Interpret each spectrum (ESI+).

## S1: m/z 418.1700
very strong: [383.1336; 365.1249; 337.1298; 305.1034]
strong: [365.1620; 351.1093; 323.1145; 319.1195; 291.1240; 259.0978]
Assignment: C18H28NO10+; most likely C18H24O10 as [M+NH4]+. No structure assigned. RT 4.2 min.
Annotated peaks: 259.0978 C15H15O4+; 291.1240 C16H19O5+; 305.1034 C16H17O6+; 337.1298 C17H21O7+ (CH7NO3 lost); 365.1249 C18H21O8+ (2 H2O + NH3 lost); 383.1336 C18H23O9+ (H2O + NH3 lost)

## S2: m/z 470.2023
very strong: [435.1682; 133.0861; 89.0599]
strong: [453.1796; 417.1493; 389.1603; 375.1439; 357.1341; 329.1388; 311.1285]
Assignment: C22H32NO10+; most likely C22H28O10 as [M+NH4]+. No structure assigned. RT 5.4 min.
Annotated peaks: 89.0599 C4H9O2+; 133.0861 C6H13O3+; 311.1285 C19H19O4+; 329.1388 C19H21O5+; 357.1341 C20H21O6+; 375.1439 C20H23O7+ (C2H9NO3 lost); 389.1603 C21H25O7+ (CH7NO3 lost)

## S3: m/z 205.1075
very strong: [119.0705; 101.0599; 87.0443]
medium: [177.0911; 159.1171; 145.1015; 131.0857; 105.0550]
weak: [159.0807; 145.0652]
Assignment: C9H17O5+; most likely C9H16O5 as [M+H]+. No structure assigned. RT 4.5 min.
Annotated peaks: 87.0443 C4H7O2+; 101.0599 C5H9O2+; 105.0550 C4H9O3+; 119.0705 C5H11O3+ (C4H6O2 lost)

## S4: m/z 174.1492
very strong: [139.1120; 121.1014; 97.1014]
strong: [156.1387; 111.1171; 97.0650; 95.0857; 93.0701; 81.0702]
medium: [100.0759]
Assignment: The ion is C9H20NO2+. Class: Fatty Acyls. RT 4.1 min.
Annotated peaks: 81.0702 C6H9+ (C3H11NO2 lost); 93.0701 C7H9+ (C2H11NO2 lost); 95.0857 C7H11+ (C2H9NO2 lost); 97.0650 C6H9O+ (C3H11NO lost); 97.1014 C7H13+ (C2H7NO2 lost); 100.0759 C5H10NO+ (C4H10O lost); 111.1171 C8H15+ (CH5NO2 lost); 121.1014 C9H13+ (2 H2O + NH3 lost); 139.1120 C9H15O+ (H2O + NH3 lost); 156.1387 C9H18NO+ (H2O lost)

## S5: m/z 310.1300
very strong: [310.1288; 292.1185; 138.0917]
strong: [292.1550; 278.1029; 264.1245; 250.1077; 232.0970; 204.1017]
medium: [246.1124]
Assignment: The ion is C15H20NO6+. RT 4.1 min.
Annotated peaks: 138.0917 C8H12NO+; 204.1017 C12H14NO2+; 232.0970 C13H14NO3+ (C2H6O3 lost); 246.1124 C14H16NO3+ (CH2O2 + H2O lost); 250.1077 C13H16NO4+ (C2H4O2 lost); 264.1245 C14H18NO4+ (CH2O2 lost); 278.1029 C14H16NO5+ (CH4O lost); 292.1185 C15H18NO5+ (H2O lost); 310.1288 precursor

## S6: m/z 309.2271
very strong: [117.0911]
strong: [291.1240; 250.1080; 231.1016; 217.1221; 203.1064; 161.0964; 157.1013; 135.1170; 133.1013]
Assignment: C15H33O6+; most likely C15H32O6 as [M+H]+. No structure assigned. RT 5.5 min.
Annotated peaks: 117.0911 C6H13O2+; 133.1013 C10H13+; 135.1170 C10H15+; 157.1013 C12H13+; 161.0964 C11H13O+

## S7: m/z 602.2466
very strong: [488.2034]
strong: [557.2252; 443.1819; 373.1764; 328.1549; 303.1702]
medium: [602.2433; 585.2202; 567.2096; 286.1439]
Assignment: C28H36N5O10+; most likely C28H35N5O10 as [M+H]+. No structure assigned. RT 5.1 min.
Annotated peaks: 286.1439 C17H20NO3+; 303.1702 C17H23N2O3+; 328.1549 C19H22NO4+; 373.1764 C20H25N2O5+; 443.1819 C23H27N2O7+; 488.2034 C24H30N3O8+; 557.2252 C27H33N4O9+ (CH3NO lost); 567.2096 C28H31N4O9+ (H2O + NH3 lost); 585.2202 C28H33N4O10+ (NH3 lost); 602.2433 precursor

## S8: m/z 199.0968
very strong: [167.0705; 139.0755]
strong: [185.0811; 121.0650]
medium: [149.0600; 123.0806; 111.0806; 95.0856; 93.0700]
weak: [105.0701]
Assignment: C10H15O4+; most likely C10H14O4 as [M+H]+. No structure assigned. RT 5.2 min.
Annotated peaks: 93.0700 C7H9+; 95.0856 C7H11+; 105.0701 C8H9+ (C2H6O4 lost); 111.0806 C7H11O+ (C3H4O3 lost); 121.0650 C8H9O+ (C2H6O3 lost); 123.0806 C8H11O+ (C2H4O3 lost); 139.0755 C8H11O2+ (C2H4O2 lost); 149.0600 C9H9O2+ (CH6O2 lost); 167.0705 C9H11O3+ (CH4O lost); 185.0811 C9H13O4+ (CH2 lost)

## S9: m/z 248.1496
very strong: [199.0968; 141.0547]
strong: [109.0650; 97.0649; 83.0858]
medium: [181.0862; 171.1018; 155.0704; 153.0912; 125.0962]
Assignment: C11H22NO5+; most likely C11H18O5 as [M+NH4]+. No structure assigned. RT 4.7 min.
Annotated peaks: 83.0858 C6H11+; 97.0649 C6H9O+; 109.0650 C7H9O+; 125.0962 C8H13O+; 153.0912 C9H13O2+ (C2H9NO3 lost); 155.0704 C8H11O3+ (C3H11NO2 lost); 171.1018 C9H15O3+ (C2H7NO2 lost); 181.0862 C10H13O3+ (CH9NO2 lost); 199.0968 C10H15O4+ (CH7NO lost)

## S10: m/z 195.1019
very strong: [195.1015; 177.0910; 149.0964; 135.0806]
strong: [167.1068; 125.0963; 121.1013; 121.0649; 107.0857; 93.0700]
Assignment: C11H15O3+; most likely C11H14O3 as [M+H]+. No structure assigned. RT 5.2 min.
Annotated peaks: 93.0700 C7H9+; 107.0857 C8H11+ (C3H4O3 lost); 121.0649 C8H9O+ (C3H6O2 lost); 121.1013 C9H13+ (C2H2O3 lost); 125.0963 C8H13O+ (C3H2O2 lost); 135.0806 C9H11O+ (C2H4O2 lost); 149.0964 C10H13O+ (CH2O2 lost); 167.1068 C10H15O2+ (CO lost); 177.0910 C11H13O2+ (H2O lost); 195.1015 precursor
Ranked candidates for C11H14O3 [M+H]+: Dehydrololiolide, (R)-, CC1(C)CC(=O)CC2(C)OC(=O)C=C12: 17%; something else: 83%

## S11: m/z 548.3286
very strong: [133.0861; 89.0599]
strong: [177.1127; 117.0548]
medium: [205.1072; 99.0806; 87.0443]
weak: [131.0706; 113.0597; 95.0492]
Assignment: C23H50NO13+; most likely C23H46O13 as [M+NH4]+. No structure assigned. Class: Carboxylic acids and derivatives. RT 4.9 min.
Annotated peaks: 87.0443 C4H7O2+; 89.0599 C4H9O2+; 95.0492 C6H7O+; 99.0806 C6H11O+; 113.0597 C6H9O2+; 117.0548 C5H9O3+; 131.0706 C6H11O3+; 133.0861 C6H13O3+; 177.1127 C8H17O4+; 205.1072 C9H17O5+
Ranked candidates for C23H46O13 [M+NH4]+: O=C(O)CCOCCOCCOCCOCCOCCOCCOCCOCCOCCOCCO: 20%; COC(=O)COCCOCCOCCOCCOCCOCCOCCOCCOCCOCCO: 12%; O=COCCOCCOCCOCCOCCOCCOCCOCCOCCOCCOCCO (in silico): 11%; something else: 57%

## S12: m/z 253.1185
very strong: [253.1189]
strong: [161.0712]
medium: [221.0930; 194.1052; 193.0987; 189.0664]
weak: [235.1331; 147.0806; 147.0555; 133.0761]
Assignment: C12H17N2O4+; most likely C12H16N2O4 as [M+H]+. No structure assigned. RT 5.6 min.
Annotated peaks: 133.0761 C8H9N2+; 147.0555 C8H7N2O+; 147.0806 C10H11O+; 161.0712 C9H9N2O+ (C3H8O3 lost); 189.0664 C10H9N2O2+ (C2H8O2 lost); 194.1052 C10H14N2O2+•; 221.0930 C11H13N2O3+ (CH4O lost); 253.1189 precursor
Ranked candidates for C12H16N2O4 [M+H]+: methyl 3-[5-(3-methoxy-3-oxopropyl)pyrazin-2-yl]propanoate, COC(=O)CCc1cnc(CCC(=O)OC)cn1: 11%; something else: 89%

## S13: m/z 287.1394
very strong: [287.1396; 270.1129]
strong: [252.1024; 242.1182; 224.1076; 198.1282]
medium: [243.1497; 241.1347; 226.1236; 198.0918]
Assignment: C16H19N2O3+; most likely C16H18N2O3 as [M+H]+. No structure assigned. RT 4.2 min.
Annotated peaks: 198.0918 C13H12NO+ (C3H7NO2 lost); 198.1282 C14H16N+ (C2H3NO3 lost); 224.1076 C15H14NO+ (CH5NO2 lost); 226.1236 C15H16NO+ (CH3NO2 lost); 241.1347 C15H17N2O+ (CH2O2 lost); 242.1182 C15H16NO2+ (CH3NO lost); 243.1497 C15H19N2O+ (CO2 lost); 252.1024 C16H14NO2+ (H2O + NH3 lost); 270.1129 C16H16NO3+ (NH3 lost); 287.1396 precursor

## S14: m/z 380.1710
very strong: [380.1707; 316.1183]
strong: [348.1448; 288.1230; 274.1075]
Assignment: The ion is C19H26NO7+. RT 4.6 min.
Annotated peaks: 274.1075 C15H16NO4+; 288.1230 C16H18NO4+ (C3H8O3 lost); 316.1183 C17H18NO5+ (C2H8O2 lost); 348.1448 C18H22NO6+ (CH4O lost); 380.1707 precursor

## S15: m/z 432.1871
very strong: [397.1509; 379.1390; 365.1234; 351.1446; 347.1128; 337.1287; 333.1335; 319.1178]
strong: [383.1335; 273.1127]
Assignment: C19H30NO10+; most likely C19H26O10 as [M+NH4]+. No structure assigned. RT 4.9 min.
Annotated peaks: 273.1127 C16H17O4+; 319.1178 C17H19O6+; 333.1335 C18H21O6+ (CH9NO4 lost); 337.1287 C17H21O7+ (C2H9NO3 lost); 347.1128 C18H19O7+ (CH11NO3 lost); 351.1446 C18H23O7+ (CH7NO3 lost); 365.1234 C18H21O8+ (CH9NO2 lost); 379.1390 C19H23O8+ (2 H2O + NH3 lost); 383.1335 C18H23O9+ (CH7NO lost); 397.1509 C19H25O9+ (H2O + NH3 lost)

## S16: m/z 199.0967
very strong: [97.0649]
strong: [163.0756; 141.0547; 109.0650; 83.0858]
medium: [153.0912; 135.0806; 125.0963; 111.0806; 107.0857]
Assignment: The ion is C10H15O4+. RT 4.7 min.
Annotated peaks: 83.0858 C6H11+; 97.0649 C6H9O+; 107.0857 C8H11+ (C2H4O4 lost); 109.0650 C7H9O+ (C3H6O3 lost); 111.0806 C7H11O+ (C3H4O3 lost); 125.0963 C8H13O+ (C2H2O3 lost); 135.0806 C9H11O+ (CH2O2 + H2O lost); 141.0547 C7H9O3+ (C3H6O lost); 153.0912 C9H13O2+ (CH2O2 lost); 163.0756 C10H11O2+ (2 H2O lost)

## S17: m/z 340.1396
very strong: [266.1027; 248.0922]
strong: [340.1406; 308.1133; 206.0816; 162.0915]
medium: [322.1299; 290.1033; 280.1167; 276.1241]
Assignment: C16H22NO7+; most likely C16H21NO7 as [M+H]+. No structure assigned. RT 4.2 min.
Annotated peaks: 162.0915 C10H12NO+; 206.0816 C11H12NO3+; 248.0922 C13H14NO4+ (C3H8O3 lost); 266.1027 C13H16NO5+ (C3H6O2 lost); 276.1241 C15H18NO4+ (CH2O2 + H2O lost); 290.1033 C15H16NO5+ (CH6O2 lost); 308.1133 C15H18NO6+ (CH4O lost); 322.1299 C16H20NO6+ (H2O lost); 340.1406 precursor

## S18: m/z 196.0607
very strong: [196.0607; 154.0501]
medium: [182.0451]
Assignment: The ion is C9H10NO4+. Class: Pyridines and derivatives. RT 4.6 min.
Annotated peaks: 154.0501 C7H8NO3+ (C2H2O lost); 182.0451 C8H8NO4+ (CH2 lost); 196.0607 precursor

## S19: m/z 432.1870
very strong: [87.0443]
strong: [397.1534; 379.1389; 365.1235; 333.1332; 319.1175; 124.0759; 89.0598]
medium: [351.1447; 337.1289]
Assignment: The ion is C19H30NO10+. RT 4.5 min.
Annotated peaks: 87.0443 C4H7O2+; 89.0598 C4H9O2+; 319.1175 C17H19O6+; 333.1332 C18H21O6+ (CH9NO4 lost); 337.1289 C17H21O7+ (C2H9NO3 lost); 351.1447 C18H23O7+ (CH7NO3 lost); 365.1235 C18H21O8+ (CH9NO2 lost); 379.1389 C19H23O8+ (2 H2O + NH3 lost)

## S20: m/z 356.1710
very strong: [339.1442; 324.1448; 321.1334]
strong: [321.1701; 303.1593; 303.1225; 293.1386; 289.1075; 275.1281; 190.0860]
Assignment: The ion is C17H26NO7+. RT 5.6 min.
Annotated peaks: 190.0860 C11H12NO2+; 275.1281 C16H19O4+ (CH7NO3 lost); 289.1075 C16H17O5+ (CH9NO2 lost); 293.1386 C16H21O5+ (CH5NO2 lost); 303.1225 C17H19O5+ (2 H2O + NH3 lost); 321.1334 C17H21O6+ (H2O + NH3 lost); 324.1448 C16H22NO6+ (CH4O lost); 339.1442 C17H23O7+ (NH3 lost)

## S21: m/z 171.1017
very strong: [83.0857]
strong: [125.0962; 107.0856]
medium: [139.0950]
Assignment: The ion is C9H15O3+. Class: Lactones. RT 5.0 min.
Annotated peaks: 83.0857 C6H11+ (C3H4O3 lost); 107.0856 C8H11+ (CH2O2 + H2O lost); 125.0962 C8H13O+ (CH2O2 lost)

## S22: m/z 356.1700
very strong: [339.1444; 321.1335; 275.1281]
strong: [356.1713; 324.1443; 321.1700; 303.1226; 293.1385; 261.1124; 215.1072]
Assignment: The ion is C17H26NO7+. RT 5.0 min.
Annotated peaks: 215.1072 C14H15O2+; 261.1124 C15H17O4+ (C2H9NO3 lost); 275.1281 C16H19O4+ (CH7NO3 lost); 293.1385 C16H21O5+ (CH5NO2 lost); 303.1226 C17H19O5+ (2 H2O + NH3 lost); 321.1335 C17H21O6+ (H2O + NH3 lost); 324.1443 C16H22NO6+ (CH4O lost); 339.1444 C17H23O7+ (NH3 lost); 356.1713 precursor

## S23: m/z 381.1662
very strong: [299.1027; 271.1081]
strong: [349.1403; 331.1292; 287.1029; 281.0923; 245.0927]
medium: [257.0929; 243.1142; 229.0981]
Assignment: C18H25N2O7+; most likely C18H24N2O7 as [M+H]+. No structure assigned. RT 4.4 min.
Annotated peaks: 229.0981 C13H13N2O2+; 243.1142 C14H15N2O2+; 245.0927 C13H13N2O3+; 271.1081 C15H15N2O3+; 281.0923 C16H13N2O3+; 287.1029 C15H15N2O4+ (C3H10O3 lost); 299.1027 C16H15N2O4+ (C2H10O3 lost); 331.1292 C17H19N2O5+ (CH6O2 lost); 349.1403 C17H21N2O6+ (CH4O lost)

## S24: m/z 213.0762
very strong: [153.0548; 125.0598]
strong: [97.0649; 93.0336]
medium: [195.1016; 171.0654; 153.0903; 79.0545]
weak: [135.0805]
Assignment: C10H13O5+; most likely C10H12O5 as [M+H]+. No structure assigned. RT 4.8 min.
Annotated peaks: 79.0545 C6H7+; 93.0336 C6H5O+; 97.0649 C6H9O+; 125.0598 C7H9O2+ (C3H4O3 lost); 135.0805 C9H11O+ (CH2O4 lost); 153.0548 C8H9O3+ (C2H4O2 lost); 171.0654 C8H11O4+ (C2H2O lost)

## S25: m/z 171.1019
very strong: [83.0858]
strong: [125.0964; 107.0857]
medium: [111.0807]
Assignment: The ion is C9H15O3+. Class: Lactones. RT 4.3 min.
Annotated peaks: 83.0858 C6H11+ (C3H4O3 lost); 107.0857 C8H11+ (CH2O2 + H2O lost); 111.0807 C7H11O+ (C2H4O2 lost); 125.0964 C8H13O+ (CH2O2 lost)

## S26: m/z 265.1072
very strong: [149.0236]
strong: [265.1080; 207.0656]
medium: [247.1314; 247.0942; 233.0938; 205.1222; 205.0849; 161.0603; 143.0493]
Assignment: The ion is C14H17O5+. RT 5.3 min.
Annotated peaks: 143.0493 C10H7O+; 149.0236 C8H5O3+; 161.0603 C10H9O2+; 207.0656 C11H11O4+ (C3H6O lost); 265.1080 precursor

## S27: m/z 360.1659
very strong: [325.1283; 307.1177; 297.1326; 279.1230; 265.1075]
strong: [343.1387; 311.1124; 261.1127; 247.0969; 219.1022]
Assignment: C16H26NO8+; most likely C16H22O8 as [M+NH4]+. No structure assigned. RT 4.9 min.
Annotated peaks: 219.1022 C13H15O3+; 247.0969 C14H15O4+; 261.1127 C15H17O4+ (CH9NO4 lost); 265.1075 C14H17O5+ (C2H9NO3 lost); 279.1230 C15H19O5+ (CH7NO3 lost); 307.1177 C16H19O6+ (2 H2O + NH3 lost); 311.1124 C15H19O7+ (CH7NO lost); 325.1283 C16H21O7+ (H2O + NH3 lost); 343.1387 C16H23O8+ (NH3 lost)

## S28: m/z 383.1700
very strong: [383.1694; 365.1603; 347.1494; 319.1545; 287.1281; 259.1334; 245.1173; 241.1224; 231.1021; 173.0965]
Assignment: C19H27O8+; most likely C19H26O8 as [M+H]+. No structure assigned. RT 5.7 min.
Annotated peaks: 173.0965 C12H13O+; 231.1021 C14H15O3+; 241.1224 C16H17O2+; 245.1173 C15H17O3+; 259.1334 C16H19O3+; 287.1281 C17H19O4+ (C2H8O4 lost); 319.1545 C18H23O5+ (CH2O2 + H2O lost); 347.1494 C19H23O6+ (2 H2O lost); 365.1603 C19H25O7+ (H2O lost); 383.1694 precursor

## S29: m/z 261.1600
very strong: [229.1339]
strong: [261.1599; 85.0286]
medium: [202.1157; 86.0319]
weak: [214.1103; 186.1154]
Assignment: Best ion formula, uncertain: C15H21N2O2+. RT 4.6 min.
Annotated peaks: 85.0286 C4H5O2+; 229.1339 C14H17N2O+ (CH4O lost); 261.1599 precursor

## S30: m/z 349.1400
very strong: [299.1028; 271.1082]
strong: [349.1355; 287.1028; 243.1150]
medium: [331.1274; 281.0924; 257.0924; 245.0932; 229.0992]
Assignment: The ion is C17H21N2O6+. RT 4.4 min.
Annotated peaks: 245.0932 C13H13N2O3+; 257.0924 C14H13N2O3+ (C3H8O3 lost); 271.1082 C15H15N2O3+ (C2H6O3 lost); 281.0924 C16H13N2O3+ (CH8O3 lost); 287.1028 C15H15N2O4+ (C2H6O2 lost); 299.1028 C16H15N2O4+ (CH6O2 lost)

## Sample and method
Source given for the study: environmental samples
Mass spectrometer: Q Exactive
This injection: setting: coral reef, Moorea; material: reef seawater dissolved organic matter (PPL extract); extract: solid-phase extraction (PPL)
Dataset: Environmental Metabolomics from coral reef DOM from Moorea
